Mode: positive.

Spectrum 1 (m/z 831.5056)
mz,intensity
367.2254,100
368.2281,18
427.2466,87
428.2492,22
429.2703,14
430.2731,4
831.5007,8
Composition C48H72NaO10+; not identified further. Likely class: Prenol lipids. Retention 354 s.
Peak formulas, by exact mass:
831.5007: C48H72NaO10+ precursor
429.2703: C19H41O10+

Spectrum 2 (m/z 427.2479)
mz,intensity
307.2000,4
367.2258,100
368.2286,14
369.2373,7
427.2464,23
Likely formula C24H36O5 ([M+Na]+, ion C24H36NaO5+). Retention 343 s.
Peak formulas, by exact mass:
427.2464: C24H36NaO5+ precursor
369.2373: C22H34NaO3+ (C2H2O2 lost)
307.2000: C20H28NaO+ (C4H8O4 lost)

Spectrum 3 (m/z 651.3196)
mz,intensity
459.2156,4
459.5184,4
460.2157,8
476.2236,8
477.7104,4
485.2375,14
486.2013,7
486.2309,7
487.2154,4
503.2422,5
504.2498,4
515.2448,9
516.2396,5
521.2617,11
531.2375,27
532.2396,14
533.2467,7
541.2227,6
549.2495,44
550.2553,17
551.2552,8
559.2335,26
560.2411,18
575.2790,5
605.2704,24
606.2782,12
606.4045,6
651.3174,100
Likely formula C38H42N4O6 ([M+H]+, ion C38H43N4O6+). Likely class: Tetrapyrroles and derivatives. Retention 559 s.
Peak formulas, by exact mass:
651.3174: C38H43N4O6+ precursor
605.2704: C36H37N4O5+ (C2H6O lost)
560.2411: C36H34NO5+ (C2H9N3O lost)
549.2495: C33H33N4O4+ (C5H10O2 lost)
533.2467: C34H33N2O4+ (C4H10N2O2 lost)
531.2375: C33H31N4O3+ (C5H12O3 lost)
486.2309: C30H32NO5+ (C8H11N3O lost)
476.2236: C32H30NO3+ (C6H13N3O3 lost)
460.2157: C28H30NO5+ (C10H13N3O lost)

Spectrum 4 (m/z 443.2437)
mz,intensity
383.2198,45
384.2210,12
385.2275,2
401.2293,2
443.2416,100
Likely formula C24H36O6 ([M+Na]+, ion C24H36NaO6+). Retention 292 s.
Peak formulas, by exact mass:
443.2416: C24H36NaO6+ precursor
401.2293: C22H34NaO5+ (C2H2O lost)
383.2198: C22H32NaO4+ (C2H4O2 lost)

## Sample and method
Organism or sample type: Cyanobacteria
Acquired on: maXis
Preparation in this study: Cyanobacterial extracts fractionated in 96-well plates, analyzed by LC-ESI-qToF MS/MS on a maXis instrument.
Method: LC-ESI-qToF MS/MS, maXis
Study: Cyanobacteria
